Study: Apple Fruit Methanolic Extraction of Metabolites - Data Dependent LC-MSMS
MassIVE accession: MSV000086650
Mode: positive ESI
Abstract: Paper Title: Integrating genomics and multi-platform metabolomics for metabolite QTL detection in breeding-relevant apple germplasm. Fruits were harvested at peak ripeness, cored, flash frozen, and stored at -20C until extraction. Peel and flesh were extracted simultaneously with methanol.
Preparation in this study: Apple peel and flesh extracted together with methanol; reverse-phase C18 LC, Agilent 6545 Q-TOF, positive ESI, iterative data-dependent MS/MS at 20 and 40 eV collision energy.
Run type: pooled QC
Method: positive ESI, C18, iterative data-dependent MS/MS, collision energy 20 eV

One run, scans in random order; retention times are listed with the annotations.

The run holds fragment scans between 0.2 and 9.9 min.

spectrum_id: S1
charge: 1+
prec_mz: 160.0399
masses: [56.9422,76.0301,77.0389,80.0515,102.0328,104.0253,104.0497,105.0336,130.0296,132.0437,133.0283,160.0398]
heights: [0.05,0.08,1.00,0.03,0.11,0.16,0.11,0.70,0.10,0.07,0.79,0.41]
ann: [null,null,"C6H5+ (loss of C3HNO2)",null,null,"C7H4O+•","C7H6N+ (loss of C2O2)","C7H5O+ (loss of C2HNO)",null,"C8H6NO+ (loss of CO)","C8H5O2+ (loss of HCN)","C9H6NO2+ (precursor)"]
Tentative composition C9H6NO2+. (p = 0.79). Elutes at 5.9 min.

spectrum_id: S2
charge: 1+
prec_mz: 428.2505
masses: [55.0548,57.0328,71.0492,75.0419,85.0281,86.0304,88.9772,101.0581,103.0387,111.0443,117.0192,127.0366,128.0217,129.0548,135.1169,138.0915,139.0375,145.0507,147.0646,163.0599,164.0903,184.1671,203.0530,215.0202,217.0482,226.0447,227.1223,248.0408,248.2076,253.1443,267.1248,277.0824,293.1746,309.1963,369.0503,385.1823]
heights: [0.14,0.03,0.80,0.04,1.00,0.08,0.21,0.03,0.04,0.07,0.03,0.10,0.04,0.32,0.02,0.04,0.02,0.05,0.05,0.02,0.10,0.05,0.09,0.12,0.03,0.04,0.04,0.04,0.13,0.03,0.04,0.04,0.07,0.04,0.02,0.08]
ann: ["C4H7+",null,"C4H7O+",null,"C4H5O2+",null,null,null,"C4H7O3+","C6H7O2+",null,null,null,"C6H9O3+",null,null,null,"C6H9O4+","C6H11O4+",null,null,null,null,"C8H7O7+",null,null,null,null,null,null,null,null,"C17H25O4+",null,null,null]
Ion C18H38NO10+, likely [M+NH4]+ of C18H34O10; structure open. (p = 0.93). Elutes at 4.8 min.
Structure candidates for C18H34O10 [M+NH4]+, most likely first: CCCCCCOC1OC(COC2OC(C)C(O)C(O)C2O)C(O)C(O)C1O (in silico): 0.06 | CCCCCCOC1OC(CO)C(O)C(O)C1OC1OC(C)C(O)C(O)C1O: 0.04 | other: 0.90

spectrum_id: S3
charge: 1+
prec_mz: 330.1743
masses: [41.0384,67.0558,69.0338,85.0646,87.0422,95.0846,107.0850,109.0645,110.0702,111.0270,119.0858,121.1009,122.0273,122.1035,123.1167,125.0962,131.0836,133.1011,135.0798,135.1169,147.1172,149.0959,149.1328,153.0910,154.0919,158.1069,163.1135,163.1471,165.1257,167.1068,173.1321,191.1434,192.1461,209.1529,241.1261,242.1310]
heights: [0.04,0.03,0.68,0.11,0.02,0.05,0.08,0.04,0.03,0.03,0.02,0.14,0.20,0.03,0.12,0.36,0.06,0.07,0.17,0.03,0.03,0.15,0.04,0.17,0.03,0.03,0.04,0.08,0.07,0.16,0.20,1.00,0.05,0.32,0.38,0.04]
ann: [null,null,"C4H5O+","C5H9O+",null,null,"C8H11+","C7H9O+",null,null,null,"C9H13+","C3H8NO2S+",null,"C9H15+","C8H13O+",null,"C10H13+","C9H11O+",null,null,"C10H13O+","C11H17+","C9H13O2+",null,null,null,null,null,"C10H15O2+","C13H17+","C13H19O+",null,"C13H21O2+","C13H21O2S+ (loss of C3H7NO2)",null]
Ion C16H28NO4S+, likely [M+H]+ of C16H27NO4S; structure open. (p = 0.92). Elutes at 3.6 min.

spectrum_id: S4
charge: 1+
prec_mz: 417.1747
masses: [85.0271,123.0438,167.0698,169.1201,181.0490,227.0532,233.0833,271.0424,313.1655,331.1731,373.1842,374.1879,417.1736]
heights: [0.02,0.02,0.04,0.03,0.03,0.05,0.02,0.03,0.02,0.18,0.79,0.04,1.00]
ann: [null,null,"C9H11O3+","C8H18NaO2+",null,"C8H12NaO6+",null,null,null,"C14H28NaO7+ (loss of C3H2O3)","C16H30NaO8+ (loss of CO2)",null,"C17H30NaO10+ (precursor)"]
Ion C17H30NaO10+, likely [M+Na]+ of C17H30O10; structure open. Class: Fatty Acyls. (p = 0.96). Elutes at 4.8 min.

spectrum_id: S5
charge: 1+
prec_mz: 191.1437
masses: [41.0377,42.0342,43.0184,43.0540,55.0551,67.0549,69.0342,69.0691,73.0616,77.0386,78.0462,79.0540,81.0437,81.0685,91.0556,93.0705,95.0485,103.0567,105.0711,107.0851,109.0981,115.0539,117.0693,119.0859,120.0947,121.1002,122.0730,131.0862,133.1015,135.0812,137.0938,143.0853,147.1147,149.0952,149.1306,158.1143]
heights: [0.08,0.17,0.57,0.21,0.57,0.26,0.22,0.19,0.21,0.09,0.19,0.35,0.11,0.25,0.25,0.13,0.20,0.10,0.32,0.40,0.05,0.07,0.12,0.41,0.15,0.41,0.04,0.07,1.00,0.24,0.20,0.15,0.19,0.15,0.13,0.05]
ann: ["C3H5+",null,"C2H3O+","C3H7+","C4H7+","C5H7+","C4H5O+","C5H9+",null,"C6H5+","C6H6+•","C6H7+",null,null,null,"C7H9+ (loss of C6H10O)","C6H7O+ (loss of C7H12)",null,"C8H9+ (loss of C5H10O)","C8H11+ (loss of C5H8O)",null,null,"C9H9+ (loss of C4H10O)","C9H11+ (loss of C4H8O)",null,null,null,"C10H11+ (loss of C3H8O)","C10H13+ (loss of C3H6O)","C9H11O+ (loss of C4H8)",null,"C11H11+ (loss of C2H8O)",null,null,null,null]
Composition C13H19O+; not identified further. (p = 0.99). Elutes at 4.4 min.

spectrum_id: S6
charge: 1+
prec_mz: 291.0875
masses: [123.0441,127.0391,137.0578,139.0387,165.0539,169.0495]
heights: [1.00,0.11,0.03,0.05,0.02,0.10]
ann: ["C7H7O2+","C6H7O3+",null,"C7H7O3+",null,"C8H9O4+"]
Ion C15H15O6+, likely [M+H]+ of C15H14O6; structure open. (p = 0.99). Elutes at 4.1 min.
Structure candidates for C15H14O6 [M+H]+, most likely first: 3-Hydroxyphloretin, O=C(CCc1ccc(O)c(O)c1)c1c(O)cc(O)cc1O: 0.46 | Cc1cc(O)c(C(=O)CCc2ccc(O)c(O)c2)c(=O)o1: 0.04 | other: 0.50

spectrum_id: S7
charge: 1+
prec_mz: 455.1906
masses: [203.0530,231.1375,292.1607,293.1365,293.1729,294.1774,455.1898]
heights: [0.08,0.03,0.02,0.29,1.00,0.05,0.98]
ann: ["C6H12NaO6+",null,null,"C14H22NaO5+","C15H26NaO4+",null,"C20H32NaO10+ (precursor)"]
Ion C20H32NaO10+, likely [M+Na]+ of C20H32O10; structure open. (p = 0.97). Elutes at 5.1 min.
Structure candidates for C20H32O10 [M+Na]+, most likely first: COC1=C(OC)C(O)C(CC=C(C)COC2OC(CO)C(O)C(O)C2O)C(C)C1=O: 0.13 | other: 0.87

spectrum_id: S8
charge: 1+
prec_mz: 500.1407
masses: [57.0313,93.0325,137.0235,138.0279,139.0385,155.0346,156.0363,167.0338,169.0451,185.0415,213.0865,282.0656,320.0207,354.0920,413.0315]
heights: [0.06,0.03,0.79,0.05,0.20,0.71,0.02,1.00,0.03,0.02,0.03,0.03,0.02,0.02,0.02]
ann: [null,null,"C7H5O3+",null,"C7H7O3+","C7H7O4+",null,"C8H7O4+",null,null,null,null,null,null,null]
Ion C21H26NO13+, likely [M+NH4]+ of C21H22O13; structure open. (p = 0.98). Elutes at 3.1 min.
Structure candidates for C21H22O13 [M+NH4]+, most likely first: O=C(O)Cc1c(O)cc(OC2OC(CO)C(O)C(O)C2O)cc1OC(=O)c1ccc(O)c(O)c1: 0.10 | O=C(O)Cc1c(O)cc(O)cc1OC1OC(COC(=O)c2ccc(O)c(O)c2)C(O)C(O)C1O (in silico): 0.04 | other: 0.86

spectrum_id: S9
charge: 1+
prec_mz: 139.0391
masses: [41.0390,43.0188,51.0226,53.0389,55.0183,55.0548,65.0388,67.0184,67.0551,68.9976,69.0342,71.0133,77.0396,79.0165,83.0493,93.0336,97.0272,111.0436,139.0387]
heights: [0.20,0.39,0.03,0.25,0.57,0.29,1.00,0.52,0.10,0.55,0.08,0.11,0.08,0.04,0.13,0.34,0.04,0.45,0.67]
ann: ["C3H5+ (loss of C4H2O3)","C2H3O+ (loss of C5H4O2)",null,"C4H5+ (loss of C3H2O3)","C3H3O+ (loss of C4H4O2)","C4H7+ (loss of C3O3)","C5H5+ (loss of C2H2O3)","C4H3O+ (loss of C3H4O2)","C5H7+ (loss of C2O3)","C3HO2+ (loss of C4H6O)","C4H5O+ (loss of C3H2O2)","C3H3O2+ (loss of C4H4O)","C6H5+ (loss of CH2O3)",null,"C5H7O+ (loss of C2O2)","C6H5O+ (loss of CH2O2)",null,"C6H7O2+ (loss of CO)","C7H7O3+ (precursor)"]
Ion C7H7O3+, likely [M+H]+ of C7H6O3; structure open. (p = 0.84). Elutes at 3.3 min.
Structure candidates for C7H6O3 [M+H]+, most likely first: 3,6-dihydroxycyclohepta-2,4,6-trien-1-one, O=c1cc(O)ccc(O)c1: 0.09 | 6-methyl-4-oxopyran-2-carbaldehyde, Cc1cc(=O)cc(C=O)o1: 0.09 | 2-ethenyl-3-hydroxypyran-4-one, C=Cc1occc(=O)c1O: 0.06 | 3-ethenyl-4-hydroxypyran-2-one, C=Cc1c(O)ccoc1=O: 0.04 | other: 0.72

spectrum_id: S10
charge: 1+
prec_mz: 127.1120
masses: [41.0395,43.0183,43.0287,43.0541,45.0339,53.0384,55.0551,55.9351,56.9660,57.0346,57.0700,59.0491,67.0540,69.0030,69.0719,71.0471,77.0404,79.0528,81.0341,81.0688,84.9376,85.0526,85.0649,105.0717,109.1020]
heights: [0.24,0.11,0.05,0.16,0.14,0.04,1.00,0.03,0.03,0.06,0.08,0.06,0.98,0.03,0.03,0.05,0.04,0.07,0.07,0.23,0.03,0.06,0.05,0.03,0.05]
ann: ["C3H5+ (loss of C5H10O)",null,null,"C3H7+ (loss of C5H8O)","C2H5O+ (loss of C6H10)","C4H5+ (loss of C4H10O)","C4H7+ (loss of C4H8O)",null,null,"C3H5O+ (loss of C5H10)",null,null,"C5H7+ (loss of C3H8O)",null,null,null,null,null,null,null,null,null,null,null,"C8H13+ (loss of H2O)"]
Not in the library, but it fragments like Octahydroisoindole (C1CCC2CNCC2C1) offset by +0.9840 = +O -HN. Formula C8H14O, [M+H]+. Most simply NH replaced by O (such as amide to acid), position undetermined. The formula is firmer than the structure. Elutes at 4.2 min.

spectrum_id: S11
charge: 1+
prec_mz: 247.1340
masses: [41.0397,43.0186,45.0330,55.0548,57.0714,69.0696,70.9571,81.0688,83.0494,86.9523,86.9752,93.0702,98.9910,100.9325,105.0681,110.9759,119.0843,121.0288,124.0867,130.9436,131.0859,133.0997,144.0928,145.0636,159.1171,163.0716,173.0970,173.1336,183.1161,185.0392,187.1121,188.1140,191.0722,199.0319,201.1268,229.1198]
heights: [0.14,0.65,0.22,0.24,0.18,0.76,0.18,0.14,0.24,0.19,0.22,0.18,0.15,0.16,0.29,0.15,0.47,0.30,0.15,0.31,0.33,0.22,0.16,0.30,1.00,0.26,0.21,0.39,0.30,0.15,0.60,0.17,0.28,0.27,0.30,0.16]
ann: ["C3H5+","C2H3O+","C2H5O+","C4H7+",null,"C5H9+",null,null,"C5H7O+",null,null,"C7H9+",null,null,null,null,null,"C7H5O2+",null,null,"C10H11+",null,"C11H12+•",null,"C12H15+ (loss of C3H4O3)",null,"C12H13O+ (loss of C3H6O2)","C13H17+ (loss of C2H2O3)","C14H15+ (loss of CH2O2 + H2O)",null,"C13H15O+ (loss of C2H4O2)",null,null,null,"C14H17O+ (loss of CH2O2)",null]
Composition C15H19O3+; not identified further. (p = 1.00). Elutes at 4.9 min.

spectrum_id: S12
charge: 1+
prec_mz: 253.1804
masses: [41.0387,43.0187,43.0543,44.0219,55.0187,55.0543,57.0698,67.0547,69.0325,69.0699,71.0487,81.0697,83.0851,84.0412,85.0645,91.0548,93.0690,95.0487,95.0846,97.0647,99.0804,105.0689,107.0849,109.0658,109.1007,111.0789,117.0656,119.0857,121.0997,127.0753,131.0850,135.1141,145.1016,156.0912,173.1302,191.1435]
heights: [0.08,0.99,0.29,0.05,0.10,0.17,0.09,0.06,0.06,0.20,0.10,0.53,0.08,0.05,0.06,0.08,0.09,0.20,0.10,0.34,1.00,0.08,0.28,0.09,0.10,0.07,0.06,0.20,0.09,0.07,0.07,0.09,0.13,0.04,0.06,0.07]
ann: ["C3H5+","C2H3O+","C3H7+",null,"C3H3O+","C4H7+","C4H9+","C5H7+",null,"C5H9+","C4H7O+","C6H9+","C6H11+",null,"C5H9O+","C7H7+",null,"C6H7O+",null,"C6H9O+","C6H11O+",null,"C8H11+","C7H9O+","C8H13+",null,null,"C9H11+",null,"C7H11O2+","C10H11+",null,null,null,null,"C13H19O+ (loss of C2H6O2)"]
Ion C15H25O3+, likely [M+H]+ of C15H24O3; structure open. (p = 0.82). Elutes at 4.8 min.
